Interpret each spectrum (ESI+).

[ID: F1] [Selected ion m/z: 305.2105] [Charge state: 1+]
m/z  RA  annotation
67.0545  0.148  C5H7+
69.0699  0.077  C5H9+
79.0544  0.112  C6H7+
81.0701  0.135  C6H9+
91.0544  0.107  C7H7+
93.0699  0.410  C7H9+
95.0854  0.232  C7H11+
105.0698  0.090  C8H9+
107.0855  0.230  C8H11+
111.0801  0.092  C7H11O+
119.0858  0.241  C9H11+
121.1015  0.115  C9H13+
123.0801  0.090  C8H11O+
131.0855  0.247  C10H11+
133.1012  0.111  C10H13+
135.1158  0.079
145.1013  0.272  C11H13+
147.1174  0.078  C11H15+
149.0962  0.239  C10H13O+
157.1012  0.078  C12H13+
161.0963  0.127  C11H13O+
163.1122  0.103  C11H15O+
173.0970  0.092  C12H13O+
175.1113  0.079  C12H15O+
245.1891  0.122  C17H25O+ (C2H4O2 lost)
255.1733  0.109
273.1844  1.000  C18H25O2+ (CH4O lost)
305.2113  0.691  C19H29O3+ (precursor)
Call: Composition C19H29O3+; not identified further. Confidence 1.00. RT = 298 s.
Structure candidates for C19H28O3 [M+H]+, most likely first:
CCC=CC=C1C(=O)C=CC1CCCCCCCC(=O)OC, p=0.24
none of these, p=0.76

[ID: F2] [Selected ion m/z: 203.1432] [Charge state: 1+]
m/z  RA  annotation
55.0547  0.046  C4H7+
79.0544  0.044  C6H7+
81.0701  0.053  C6H9+
83.0855  0.047  C6H11+
91.0544  0.060  C7H7+
93.0700  0.061  C7H9+
95.0854  0.129  C7H11+
105.0698  0.163  C8H9+ (C6H10O lost)
109.0647  0.037  C7H9O+ (C7H10 lost)
117.0699  0.126  C9H9+ (C5H10O lost)
119.0852  0.073  C9H11+ (C5H8O lost)
121.0647  0.045  C8H9O+ (C6H10 lost)
121.9566  0.058
129.0697  0.069  C10H9+ (C4H10O lost)
133.0648  0.604  C9H9O+ (C5H10 lost)
133.1012  0.041  C10H13+ (C4H6O lost)
143.0857  0.057  C11H11+ (C3H8O lost)
145.1011  0.038  C11H13+ (C3H6O lost)
147.0807  0.066  C10H11O+ (C4H8 lost)
147.1165  0.052  C11H15+ (C3H4O lost)
157.1009  0.061  C12H13+ (C2H6O lost)
159.1171  0.121  C12H15+ (C2H4O lost)
161.0960  0.048  C11H13O+ (C3H6 lost)
175.1484  0.124  C13H19+ (CO lost)
185.1323  0.333  C14H17+ (H2O lost)
186.0491  0.046
194.2062  0.034
203.1429  1.000  C14H19O+ (precursor)
Call: Composition C14H19O+; not identified further. Confidence 1.00. RT = 299 s

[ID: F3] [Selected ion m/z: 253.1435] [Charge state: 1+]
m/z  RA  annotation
57.0339  0.120  C3H5O+
67.0546  0.047  C5H7+
69.0702  0.098  C5H9+
81.0337  1.000  C5H5O+
81.0701  0.144  C6H9+
91.0542  0.185  C7H7+
95.0856  0.106  C7H11+
97.0646  0.050  C6H9O+
105.0697  0.057  C8H9+
119.0857  0.049  C9H11+
133.1013  0.047  C10H13+
179.1067  0.053  C11H15O2+ (C3H6O2 lost)
230.8912  0.107
231.0318  0.057
248.9019  0.048
253.1422  0.290  C14H21O4+ (precursor)
Call: Composition C14H21O4+; not identified further. Confidence 0.99. RT = 299 s

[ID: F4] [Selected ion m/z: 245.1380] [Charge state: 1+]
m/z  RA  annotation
55.0547  0.140  C4H7+
56.9654  0.056
57.0339  0.139  C3H5O+
67.0546  0.265  C5H7+
79.0547  0.122  C6H7+
81.0699  0.097  C6H9+
83.0495  0.060  C5H7O+
83.0855  0.267  C6H11+
97.1012  0.914  C7H13+
107.0854  0.250  C8H11+
125.0963  1.000  C8H13O+
135.0808  0.088  C9H11O+
149.0123  0.279
171.1020  0.088  C9H15O3+ (C3H6O2 lost)
180.8883  0.078
189.1128  0.586  C9H17O4+ (C3H4O lost)
204.1091  0.295
213.1143  0.367
227.1278  0.103  C12H19O4+ (H2O lost)
245.1354  0.467
Call: Composition C12H21O5+; not identified further. Confidence 0.99. RT = 302 s

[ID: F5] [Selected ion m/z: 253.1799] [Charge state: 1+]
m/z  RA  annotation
51.9997  0.063
55.0547  0.091  C4H7+
57.0340  0.360  C3H5O+
67.0546  0.535  C5H7+
69.0703  0.165  C5H9+
73.9498  0.082
81.0338  0.105  C5H5O+
81.0700  1.000  C6H9+
83.0115  0.069
83.0858  0.110  C6H11+
91.0544  0.166  C7H7+
91.8923  0.076
93.0552  0.077  C3H9O3+
93.0701  0.417  C7H9+
95.0855  0.969  C7H11+
105.0699  0.324  C8H9+
109.1016  0.109  C8H13+
119.0857  0.175  C9H11+
133.1015  0.136  C10H13+
149.9399  0.075
161.1327  0.126  C12H17+ (C3H8O3 lost)
188.0074  0.093
221.1243  0.069
229.0768  0.159
230.0788  0.108
230.8923  0.149
248.9040  0.081
253.1810  0.440  C15H25O3+ (precursor)
Call: Composition C15H25O3+; not identified further. Confidence 1.00. RT = 308 s

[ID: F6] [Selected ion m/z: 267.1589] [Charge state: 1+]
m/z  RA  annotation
57.0340  0.340  C3H5O+
67.0545  0.257  C5H7+
79.0545  0.318  C6H7+
81.0337  1.000  C5H5O+
81.0700  0.495  C6H9+
83.0493  0.188  C5H7O+
83.0857  0.361  C6H11+
91.0543  0.529  C7H7+
93.0700  0.291  C7H9+
95.0492  0.400  C6H7O+
95.0856  0.222  C7H11+
105.0700  0.424  C8H9+
107.0492  0.165  C7H7O+
109.0648  0.150  C7H9O+
111.0805  0.175  C7H11O+
119.0857  0.432  C9H11+
121.1008  0.155  C9H13+
129.0698  0.174  C10H9+
131.0854  0.207  C10H11+
133.1011  0.277  C10H13+
147.1169  0.569  C11H15+
157.1011  0.272  C12H13+
165.1275  0.156  C11H17O+
175.1120  0.275  C12H15O+ (C3H8O3 lost)
193.1225  0.313  C12H17O2+ (C3H6O2 lost)
220.9064  0.298
245.0472  0.317
267.1590  0.997  C15H23O4+ (precursor)
Call: Composition C15H23O4+; not identified further. Confidence 0.90. RT = 323 s.
Structure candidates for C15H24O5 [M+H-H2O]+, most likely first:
O=C(CCCCCCCc1ccco1)OCC(O)CO (in silico), p=0.13
CCC=CCC1C(=O)CCC1CC(=O)OCC(O)CO, p=0.06
none of these, p=0.81

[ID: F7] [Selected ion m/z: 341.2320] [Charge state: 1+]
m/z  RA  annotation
55.0547  0.086  C4H7+
67.0546  0.461  C5H7+
71.0494  0.071  C4H7O+
71.0858  1.000  C5H11+
79.0544  0.064  C6H7+
81.0700  0.706  C6H9+
85.0649  0.083  C5H9O+
91.0542  0.309  C7H7+
93.0696  0.045  C7H9+
95.0856  0.196  C7H11+
99.0804  0.742  C6H11O+
105.0697  0.051  C8H9+
107.0853  0.054  C8H11+
109.1011  0.057  C8H13+
121.1015  0.053  C9H13+
123.1168  0.160  C9H15+
125.0964  0.069  C8H13O+
133.1015  0.207  C10H13+
151.1123  0.046  C10H15O+
187.1335  0.057  C10H19O3+
227.0355  0.047
245.0469  0.234
267.0908  0.065
285.1026  0.061
301.0703  0.053
308.8190  0.051
341.2327  0.530  C19H33O5+ (precursor)
Call: Composition C19H33O5+; not identified further. This ion alone may not settle the call. Confidence 0.97. RT = 324 s

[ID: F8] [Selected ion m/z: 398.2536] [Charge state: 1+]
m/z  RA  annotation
60.0448  0.055  C2H6NO+
86.0962  0.063  C5H12N+
112.0760  0.094  C6H10NO+
119.0856  0.051  C9H11+
124.0765  0.049  C7H10NO+
128.1073  0.319  C7H14NO+
206.1182  0.068  C12H16NO2+
224.1283  1.000  C12H18NO3+
352.2119  0.094  C19H30NO5+ (C2H6O lost)
398.2538  0.253  C21H36NO6+ (precursor)
Call: Precursor ion composition C21H36NO6+; no structure assigned. RT = 336 s

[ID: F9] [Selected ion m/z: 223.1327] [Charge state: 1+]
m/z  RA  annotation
65.0894  0.024
67.0548  0.043  C5H7+
79.0546  0.053  C6H7+
81.0339  0.061  C5H5O+
81.0702  0.102  C6H9+
91.0546  0.030  C7H7+
93.0705  0.044  C7H9+
95.0491  0.228  C6H7O+
95.0859  0.052  C7H11+
107.0857  0.049  C8H11+
109.0649  0.037  C7H9O+
121.1015  0.039  C9H13+
131.0021  0.034
140.9604  0.024
141.9593  0.093
145.1020  0.029  C11H13+ (C2H6O3 lost)
149.0125  0.034
155.1100  0.027
155.9747  0.051
158.9712  0.049
159.9703  0.039
170.0369  0.025
176.9830  0.029
181.9897  0.030
199.9983  0.029
200.9718  0.052
203.1027  0.052
223.1328  1.000  C13H19O3+ (precursor)
Call: Composition C13H19O3+; not identified further. Confidence 0.99. RT = 342 s

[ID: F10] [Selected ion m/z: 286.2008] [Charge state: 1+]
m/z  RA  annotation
56.0500  0.499  C3H6N+
67.0545  0.192  C5H7+
70.0290  0.142  C3H4NO+
79.0543  0.104  C6H7+
81.0701  0.265  C6H9+
82.0653  0.102  C5H8N+
83.0856  0.061  C6H11+
91.0542  0.108  C7H7+
93.0698  0.197  C7H9+
95.0856  0.096  C7H11+
96.0805  0.107  C6H10N+
105.0698  0.063  C8H9+
107.0857  0.113  C8H11+
131.0856  0.069  C10H11+
133.1011  0.058  C10H13+
135.1167  0.060  C10H15+
149.1327  0.133  C11H17+
159.1170  0.134  C12H15+
176.1432  0.050  C12H18N+
177.1272  0.063  C12H17O+
194.1539  0.891  C12H20NO+ (C3H8O3 lost)
195.1571  0.067
212.1646  0.165  C12H22NO2+ (C3H6O2 lost)
250.1796  0.128  C15H24NO2+ (2 H2O lost)
268.1907  1.000  C15H26NO3+ (H2O lost)
269.1689  0.084
269.1951  0.073
286.2011  0.680  C15H28NO4+ (precursor)
Call: Composition C15H28NO4+; not identified further. Confidence 0.99. RT = 359 s

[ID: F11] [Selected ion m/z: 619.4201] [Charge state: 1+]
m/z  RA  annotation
55.0547  0.291  C4H7+
67.0547  0.767  C5H7+
69.0702  0.343  C5H9+
71.0858  0.260  C5H11+
79.0544  0.351  C6H7+
81.0701  1.000  C6H9+
83.0857  0.251  C6H11+
91.0543  0.385  C7H7+
93.0699  0.736  C7H9+
95.0854  0.642  C7H11+
97.1013  0.282  C7H13+
105.0700  0.518  C8H9+
107.0855  0.531  C8H11+
109.1011  0.525  C8H13+
117.0699  0.295  C9H9+
119.0854  0.480  C9H11+
121.1010  0.378  C9H13+
131.0855  0.301  C10H11+
133.1014  0.441  C10H13+
135.1168  0.257  C10H15+
145.1012  0.293  C11H13+
159.1176  0.279  C12H15+
171.1169  0.232  C13H15+
269.1746  0.259  C15H25O4+
277.2159  0.307  C18H29O2+
333.1736  0.413
351.1848  0.884
351.2523  0.490  C21H35O4+
Call: Composition C36H59O8+; not identified further. Confidence 0.92. RT = 360 s

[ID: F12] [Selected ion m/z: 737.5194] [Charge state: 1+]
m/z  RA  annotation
55.0548  0.337  C4H7+
67.0546  0.962  C5H7+
69.0703  0.368  C5H9+
71.0858  0.294  C5H11+
79.0545  0.339  C6H7+
81.0700  0.721  C6H9+
83.0857  0.245  C6H11+
91.0543  0.234  C7H7+
93.0701  0.511  C7H9+
95.0855  0.483  C7H11+
97.1011  0.292  C7H13+
99.0806  0.260  C6H11O+
105.0700  0.271  C8H9+
107.0855  0.421  C8H11+
109.1013  1.000  C8H13+
119.0854  0.325  C9H11+
121.1012  0.369  C9H13+
125.0962  0.493  C8H13O+
131.0857  0.211  C10H11+
133.1014  0.251  C10H13+
135.1171  0.240  C10H15+
149.1327  0.242  C11H17+
155.1070  0.227  C9H15O2+
161.1328  0.225  C12H17+
173.1178  0.448  C9H17O3+
229.1435  0.769  C12H21O4+
277.2165  0.365  C18H29O2+
351.2542  0.451  C21H35O4+
Call: Composition C42H73O10+; not identified further. Confidence 0.93. RT = 361 s

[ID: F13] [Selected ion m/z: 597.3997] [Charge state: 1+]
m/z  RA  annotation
55.0548  0.056  C4H7+
57.0340  0.065  C3H5O+
67.0546  0.500  C5H7+
69.0702  0.115  C5H9+
71.0859  0.117  C5H11+
79.0544  0.112  C6H7+
81.0701  0.223  C6H9+
83.0857  0.106  C6H11+
91.0542  0.123  C7H7+
93.0700  0.190  C7H9+
95.0491  0.055  C6H7O+
95.0855  0.137  C7H11+
97.1011  0.108  C7H13+
99.0805  0.104  C6H11O+
107.0856  0.157  C8H11+
109.1013  0.724  C8H13+
121.1013  0.051  C9H13+
125.0959  0.145  C8H13O+
135.1174  0.056  C10H15+
137.0958  0.055  C9H13O+
149.1327  0.065  C11H17+
155.1071  0.155  C9H15O2+
173.1176  0.333  C9H17O3+
189.1125  0.178  C9H17O4+
227.1283  0.052  C12H19O4+
229.1434  1.000  C12H21O4+
277.2161  0.145  C18H29O2+
351.2521  0.210  C21H35O4+
Call: Composition C33H57O9+; not identified further. Confidence 0.92. RT = 362 s

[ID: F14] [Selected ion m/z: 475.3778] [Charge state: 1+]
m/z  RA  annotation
55.0548  0.119  C4H7+
57.0339  0.126  C3H5O+
67.0546  0.665  C5H7+
69.0702  0.336  C5H9+
79.0545  0.248  C6H7+
81.0701  1.000  C6H9+
83.0857  0.104  C6H11+
91.0543  0.100  C7H7+
93.0701  0.367  C7H9+
95.0858  0.680  C7H11+
105.0698  0.267  C8H9+
107.0856  0.269  C8H11+
109.1012  0.295  C8H13+
119.0858  0.102  C9H11+
121.1012  0.134  C9H13+
123.1169  0.097  C9H15+
131.0855  0.423  C10H11+
133.1011  0.281  C10H13+
135.1166  0.316  C10H15+
147.1169  0.130  C11H15+
149.1327  0.263  C11H17+
159.1173  0.097  C12H15+
161.1331  0.133  C12H17+
175.1487  0.113  C13H19+
335.2598  0.489
337.2731  0.109  C21H37O3+
383.3309  0.271  C27H43O+ (C3H8O3 lost)
475.3769  0.890  C30H51O4+ (precursor)
Call: Composition C30H51O4+; not identified further. Class: Glycerolipids. Confidence 0.99. RT = 362 s

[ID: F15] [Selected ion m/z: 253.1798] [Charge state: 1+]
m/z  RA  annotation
55.0547  0.108  C4H7+
57.0340  0.411  C3H5O+
67.0546  0.617  C5H7+
69.0703  0.289  C5H9+
79.0546  0.259  C6H7+
81.0700  0.862  C6H9+
83.0858  0.086  C6H11+
91.0543  0.299  C7H7+
92.0459  0.069
93.0701  0.313  C7H9+
95.0857  1.000  C7H11+
99.0805  0.068  C6H11O+
105.0702  0.138  C8H9+
107.0857  0.082  C8H11+
109.1013  0.295  C8H13+
111.0440  0.072  C6H7O2+
119.0857  0.375  C9H11+
121.0647  0.073  C8H9O+
131.0010  0.081
133.1011  0.142  C10H13+
135.1166  0.073  C10H15+
161.1330  0.114  C12H17+ (C3H8O3 lost)
231.0330  0.068
248.9022  0.118
253.1802  0.570  C15H25O3+ (precursor)
Call: Composition C15H25O3+; not identified further. Confidence 1.00. RT = 365 s

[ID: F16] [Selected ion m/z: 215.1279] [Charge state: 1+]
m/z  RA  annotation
57.0340  0.108  C3H5O+
67.0546  0.088  C5H7+
95.0855  1.000  C7H11+
97.0648  0.064  C6H9O+
123.0804  0.060  C8H11O+ (C3H8O3 lost)
141.0909  0.070  C8H13O2+ (C3H6O2 lost)
159.1017  0.095  C8H15O3+ (C3H4O lost)
215.1276  0.136  C11H19O4+ (precursor)
Call: Likely formula C11H18O4 ([M+H]+, ion C11H19O4+). Confidence 0.89. RT = 378 s

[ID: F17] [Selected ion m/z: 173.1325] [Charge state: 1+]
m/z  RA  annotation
67.0546  0.103  C5H7+
71.0858  0.070  C5H11+
81.0699  0.061  C6H9+ (C7H8 lost)
89.9398  0.055
90.9031  0.041
91.0543  0.091  C7H7+ (C6H10 lost)
95.0854  0.048  C7H11+ (C6H6 lost)
99.0804  0.045
105.0697  0.064  C8H9+ (C5H8 lost)
107.9502  0.043
109.1011  0.127  C8H13+ (C5H4 lost)
116.9717  0.040
117.0698  0.127  C9H9+ (C4H8 lost)
117.9695  0.046
118.9674  0.125
119.0856  0.066  C9H11+ (C4H6 lost)
122.0190  0.072
130.9662  0.065
131.0855  0.580  C10H11+ (C3H6 lost)
131.9295  0.051
131.9673  0.042
145.1011  0.170  C11H13+ (C2H4 lost)
148.9771  0.164
149.9405  0.078
149.9594  0.046
149.9786  0.149
150.0145  0.102
173.1323  1.000  C13H17+ (precursor)
Call: Composition C13H17+; not identified further. Confidence 0.92. RT = 380 s

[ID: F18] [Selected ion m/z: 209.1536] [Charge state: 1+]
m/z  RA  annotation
67.0546  0.750  C5H7+
69.0702  0.088  C5H9+
79.0545  0.105  C6H7+
81.0701  1.000  C6H9+
83.0855  0.061  C6H11+
84.9598  0.137
91.0543  0.066  C7H7+
93.0699  0.295  C7H9+
95.0855  0.982  C7H11+
97.0648  0.066  C6H9O+
107.0855  0.243  C8H11+
109.1014  0.176  C8H13+
117.9595  0.888
118.9674  0.088
121.1012  0.102  C9H13+ (C4H8O2 lost)
131.0854  0.226  C10H11+ (C3H10O2 lost)
135.1169  0.063  C10H15+ (C3H6O2 lost)
135.9701  0.231
147.1170  0.091  C11H15+ (C2H6O2 lost)
149.1326  0.273  C11H17+ (C2H4O2 lost)
163.1481  0.063  C12H19+ (CH2O2 lost)
173.1326  0.235  C13H17+ (2 H2O lost)
185.9971  0.067
191.1431  0.095  C13H19O+ (H2O lost)
209.1530  0.187  C13H21O2+ (precursor)
Call: Composition C13H21O2+; not identified further. Confidence 1.00. RT = 386 s

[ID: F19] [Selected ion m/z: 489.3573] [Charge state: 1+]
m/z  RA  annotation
55.0548  0.318  C4H7+
67.0547  0.547  C5H7+
69.0702  0.435  C5H9+
71.0858  0.282  C5H11+
79.0545  0.418  C6H7+
81.0700  0.792  C6H9+
83.0855  0.323  C6H11+
91.0544  0.327  C7H7+
93.0699  0.590  C7H9+
95.0855  0.613  C7H11+
97.1015  0.391  C7H13+
99.0805  0.248  C6H11O+
105.0702  0.404  C8H9+
107.0856  0.521  C8H11+
109.1011  0.437  C8H13+
117.0699  0.287  C9H9+
119.0856  0.450  C9H11+
121.1010  0.340  C9H13+
125.0960  0.307  C8H13O+
131.0856  0.406  C10H11+
133.1012  0.289  C10H13+
145.1009  0.439  C11H13+
147.1166  0.384  C11H15+
151.1119  0.581  C10H15O+
277.2161  0.260  C18H29O2+
453.3352  0.514  C30H45O3+ (2 H2O lost)
471.3463  0.907  C30H47O4+ (H2O lost)
489.3583  1.000  C30H49O5+ (precursor)
Call: Composition C30H49O5+; not identified further. Confidence 0.99. RT = 387 s

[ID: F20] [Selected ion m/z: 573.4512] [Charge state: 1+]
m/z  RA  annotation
55.0547  0.347  C4H7+
67.0545  0.693  C5H7+
69.0702  0.568  C5H9+
71.0858  0.432  C5H11+
79.0544  0.311  C6H7+
81.0700  1.000  C6H9+
83.0857  0.469  C6H11+
91.0543  0.260  C7H7+
93.0699  0.469  C7H9+
95.0856  0.675  C7H11+
97.1013  0.617  C7H13+
99.0804  0.276  C6H11O+
105.0698  0.473  C8H9+
107.0857  0.449  C8H11+
109.1015  0.393  C8H13+
119.0858  0.498  C9H11+
121.1010  0.331  C9H13+
125.0961  0.474  C8H13O+
133.1012  0.287  C10H13+
135.1170  0.297  C10H15+
139.1118  0.262  C9H15O+
147.1168  0.498  C11H15+
161.1324  0.259  C12H17+
165.1276  0.279  C11H17O+
277.2155  0.357  C18H29O2+
387.3249  0.436  C26H43O2+
555.4397  0.276  C36H59O4+ (H2O lost)
573.4515  0.357  C36H61O5+ (precursor)
Call: The ion is best explained as C36H61O5+. RT = 387 s

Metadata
Organism or sample type: Mus musculus
Mass spectrometer: Q Exactive
Study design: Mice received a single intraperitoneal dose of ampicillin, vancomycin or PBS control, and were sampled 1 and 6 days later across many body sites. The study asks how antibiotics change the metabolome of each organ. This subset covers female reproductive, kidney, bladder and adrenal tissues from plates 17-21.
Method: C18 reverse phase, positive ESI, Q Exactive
Extract: methanol-water (1:1)
Sex: female
Title: ABX 3D Mouse Plates 17-21
